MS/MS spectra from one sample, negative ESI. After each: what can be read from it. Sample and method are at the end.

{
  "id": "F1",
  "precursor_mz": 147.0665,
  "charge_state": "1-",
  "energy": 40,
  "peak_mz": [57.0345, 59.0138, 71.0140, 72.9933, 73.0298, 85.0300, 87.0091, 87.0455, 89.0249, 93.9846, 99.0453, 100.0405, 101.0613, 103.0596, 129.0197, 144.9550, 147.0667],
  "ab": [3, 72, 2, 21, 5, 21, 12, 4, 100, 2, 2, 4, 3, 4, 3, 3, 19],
  "label": ["", "C2H3O2- (loss of C4H8O2)", "", "C2HO3- (loss of C4H10O)", "C3H5O2- (loss of C3H6O2)", "C4H5O2- (loss of C2H6O2)", "C3H3O3- (loss of C3H8O)", "", "C3H5O3- (loss of C3H6O)", "", "", "", "", "", "", "", "C6H11O4- precursor"]
}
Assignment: C6H11O4-; most likely C6H12O4 as [M-H]-. No structure assigned. Confidence 0.92. Retention time: 8.0 min.
Candidates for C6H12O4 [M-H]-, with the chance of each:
5-ethyloxolane-2,3,4-triol, CCC1OC(O)C(O)C1O, p=6%
3,4,5-trihydroxy-2-methylpentanal, CC(C=O)C(O)C(O)CO, p=4%
not listed, p=90%

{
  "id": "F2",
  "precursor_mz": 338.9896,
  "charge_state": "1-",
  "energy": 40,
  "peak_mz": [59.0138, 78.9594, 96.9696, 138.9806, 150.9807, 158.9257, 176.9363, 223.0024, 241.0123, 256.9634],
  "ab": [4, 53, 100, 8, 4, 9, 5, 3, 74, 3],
  "label": ["", "O3P-", "H2O4P-", "C2H4O5P-", "C3H4O5P-", "", "", "", "C6H10O8P- (loss of H3PO4)", ""]
}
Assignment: Ion formula C6H13O12P2-; adduct and structure open. Class: Organooxygen compounds. Confidence 1.00. Retention time: 15.8 min.

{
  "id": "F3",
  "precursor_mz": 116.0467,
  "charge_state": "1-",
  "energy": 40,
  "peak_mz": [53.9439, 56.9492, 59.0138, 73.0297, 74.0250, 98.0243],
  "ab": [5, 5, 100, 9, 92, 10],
  "label": ["", "", "C2H3O2- (loss of CH3N3)", "", "C2H4NO2- (loss of CH2N2)", ""]
}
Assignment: C3H6N3O2-; most likely C3H7N3O2 as [M-H]-. No structure assigned. Confidence 0.98. Retention time: 10.1 min.

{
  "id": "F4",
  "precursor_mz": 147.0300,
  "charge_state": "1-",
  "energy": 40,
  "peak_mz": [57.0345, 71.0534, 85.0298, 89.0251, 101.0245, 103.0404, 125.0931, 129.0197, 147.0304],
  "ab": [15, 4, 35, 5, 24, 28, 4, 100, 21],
  "label": ["C3H5O- (loss of C2H2O4)", "", "C4H5O2- (loss of CH2O3)", "", "C4H5O3- (loss of CH2O2)", "C4H7O3- (loss of CO2)", "", "C5H5O4- (loss of H2O)", "C5H7O5- precursor"]
}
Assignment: [M-H]- of 2-Hydroxyglutaric acid (C5H8O5); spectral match. O=C(O)CCC(O)C(=O)O Ambiguous: 3-Hydroxyglutaric acid (O=C(O)CC(O)CC(=O)O) fits too. Compound class: Organic acids and derivatives > Hydroxy acids and derivatives. Retention time: 10.8 min.

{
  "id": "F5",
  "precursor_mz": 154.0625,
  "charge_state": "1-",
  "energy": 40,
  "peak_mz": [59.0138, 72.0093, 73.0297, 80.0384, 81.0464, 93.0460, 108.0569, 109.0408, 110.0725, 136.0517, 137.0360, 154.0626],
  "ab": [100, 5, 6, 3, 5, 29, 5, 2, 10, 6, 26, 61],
  "label": ["C2H3O2- (loss of C4H5N3)", "C2H2NO2- (loss of C4H6N2)", "C3H5O2- (loss of C3H3N3)", "", "C4H5N2- (loss of C2H3NO2)", "C5H5N2- (loss of CH3NO2)", "C5H6N3- (loss of CH2O2)", "", "C5H8N3- (loss of CO2)", "C6H6N3O- (loss of H2O)", "C6H5N2O2- (loss of NH3)", "C6H8N3O2- precursor"]
}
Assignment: Ion formula C6H8N3O2-; adduct and structure open. Class: Carboxylic acids and derivatives. Confidence 1.00. Retention time: 10.6 min.

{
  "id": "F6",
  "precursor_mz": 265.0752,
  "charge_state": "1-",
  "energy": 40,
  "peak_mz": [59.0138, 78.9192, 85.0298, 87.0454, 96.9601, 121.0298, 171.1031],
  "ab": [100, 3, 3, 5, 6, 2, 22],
  "label": ["C2H3O2-", "", "", "C4H7O2-", "HO4S-", "", "C9H15O3- (loss of CH2O3S)"]
}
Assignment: Level 4: C10H18O6S | [M-H]-. Retention time: 5.2 min.

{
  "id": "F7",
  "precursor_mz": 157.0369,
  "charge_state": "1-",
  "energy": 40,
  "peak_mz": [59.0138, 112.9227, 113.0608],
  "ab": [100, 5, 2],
  "label": ["C2H3O2- (loss of C2H2N4O)", "", ""]
}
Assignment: C4H5N4O3-; most likely C4H6N4O3 as [M-H]-. No structure assigned. Confidence 0.95. Retention time: 6.8 min.
Candidates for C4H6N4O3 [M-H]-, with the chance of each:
Allantoin, NC(=O)NC1N=C(O)N=C1O, p=48%
6-amino-5-hydroxyimino-1,3-diazinane-2,4-dione, NC1NC(=O)NC(=O)C1=NO, p=3%
not listed, p=49%

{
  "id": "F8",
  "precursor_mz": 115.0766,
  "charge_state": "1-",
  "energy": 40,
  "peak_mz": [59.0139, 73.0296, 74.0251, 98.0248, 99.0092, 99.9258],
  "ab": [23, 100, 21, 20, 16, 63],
  "label": ["C2H3O2- (loss of C4H8)", "C3H5O2- (loss of C3H6)", "", "", "", ""]
}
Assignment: C6H11O2-; most likely C6H12O2 as [M-H]-. No structure assigned. Confidence 0.99. Retention time: 3.9 min.
Candidates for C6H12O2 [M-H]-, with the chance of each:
propyl propanoate, CCCOC(=O)CC, p=30%
Isopropyl propionate, CCC(=O)OC(C)C, p=6%
not listed, p=64%

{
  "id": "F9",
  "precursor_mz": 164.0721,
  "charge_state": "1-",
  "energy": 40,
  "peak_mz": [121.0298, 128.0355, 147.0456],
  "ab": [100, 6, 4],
  "label": ["C7H5O2- (loss of C2H5N)", "", "C9H7O2- (loss of NH3)"]
}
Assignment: C9H10NO2-; most likely C9H11NO2 as [M-H]-. No structure assigned. Confidence 0.98. Retention time: 8.1 min.
Candidates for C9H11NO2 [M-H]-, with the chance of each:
Phenylalanine, NC(Cc1ccccc1)C(=O)O, p=29%
2-amino-3,4-dihydro-2H-chromen-7-ol, NC1CCc2ccc(O)cc2O1, p=4%
not listed, p=67%

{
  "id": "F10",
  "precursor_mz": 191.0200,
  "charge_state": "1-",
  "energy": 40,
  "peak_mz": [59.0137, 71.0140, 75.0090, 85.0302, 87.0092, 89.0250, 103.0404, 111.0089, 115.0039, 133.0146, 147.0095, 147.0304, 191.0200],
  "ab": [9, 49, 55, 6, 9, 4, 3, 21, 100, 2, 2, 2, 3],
  "label": ["C2H3O2-", "C3H3O2-", "C2H3O3-", "C4H5O2-", "C3H3O3-", "", "", "C5H3O3- (loss of CH4O4)", "C4H3O4- (loss of C2H4O3)", "", "", "", "C6H7O7- precursor"]
}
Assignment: Ion formula C6H7O7-; adduct and structure open. Confidence 1.00. Retention time: 13.1 min.

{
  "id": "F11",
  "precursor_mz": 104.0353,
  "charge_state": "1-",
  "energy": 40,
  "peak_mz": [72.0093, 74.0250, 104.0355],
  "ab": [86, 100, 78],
  "label": ["C2H2NO2- (loss of CH4O)", "C2H4NO2- (loss of CH2O)", "C3H6NO3- precursor"]
}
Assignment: C3H6NO3-; most likely C3H7NO3 as [M-H]-. No structure assigned. Confidence 0.99. Retention time: 10.7 min.
Candidates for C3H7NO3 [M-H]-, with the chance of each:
SERINE, NC(CO)C(=O)O, p=47%
2,3-dihydroxypropanamide, NC(=O)C(O)CO, p=15%
N,2-dihydroxy-N-methylacetamide, CN(O)C(=O)CO (in silico), p=3%
not listed, p=35%

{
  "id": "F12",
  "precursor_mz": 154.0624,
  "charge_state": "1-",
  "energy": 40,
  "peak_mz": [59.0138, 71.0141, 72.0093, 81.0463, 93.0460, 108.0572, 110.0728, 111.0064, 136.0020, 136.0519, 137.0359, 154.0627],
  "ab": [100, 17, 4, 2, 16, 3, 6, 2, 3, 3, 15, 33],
  "label": ["C2H3O2- (loss of C4H5N3)", "C3H3O2- (loss of C3H5N3)", "", "", "C5H5N2- (loss of CH3NO2)", "", "C5H8N3- (loss of CO2)", "", "", "", "C6H5N2O2- (loss of NH3)", "C6H8N3O2- precursor"]
}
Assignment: Ion formula C6H8N3O2-; adduct and structure open. Class: Carboxylic acids and derivatives. Confidence 0.99. Retention time: 11.4 min.

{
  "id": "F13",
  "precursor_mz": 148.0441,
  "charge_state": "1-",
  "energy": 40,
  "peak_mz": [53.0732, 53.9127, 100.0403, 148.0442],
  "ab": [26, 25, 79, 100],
  "label": ["", "", "C4H6NO2- (loss of CH4S)", "C5H10NO2S- precursor"]
}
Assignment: C5H10NO2S-; most likely C5H11NO2S as [M-H]-. No structure assigned. Confidence 0.93. Retention time: 8.2 min.
Candidates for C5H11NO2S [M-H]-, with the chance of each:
Methionine, CSCCC(N)C(=O)O, p=34%
not listed, p=66%

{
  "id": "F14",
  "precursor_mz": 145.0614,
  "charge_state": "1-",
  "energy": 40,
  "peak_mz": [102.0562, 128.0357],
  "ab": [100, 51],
  "label": ["C4H8NO2- (loss of HNCO)", "C5H6NO3- (loss of NH3)"]
}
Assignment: Ion formula C5H9N2O3-; adduct and structure open. Class: Carboxylic acids and derivatives. Confidence 1.00. Retention time: 11.0 min.

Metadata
Species: Mus musculus
MS platform: Thermo Q Exactive Plus Orbitrap
Treatment: IL-4
Genotype: wild type
Time: 16 hours
Dose: 20 ng/mL
Material: bone marrow-derived macrophages
Run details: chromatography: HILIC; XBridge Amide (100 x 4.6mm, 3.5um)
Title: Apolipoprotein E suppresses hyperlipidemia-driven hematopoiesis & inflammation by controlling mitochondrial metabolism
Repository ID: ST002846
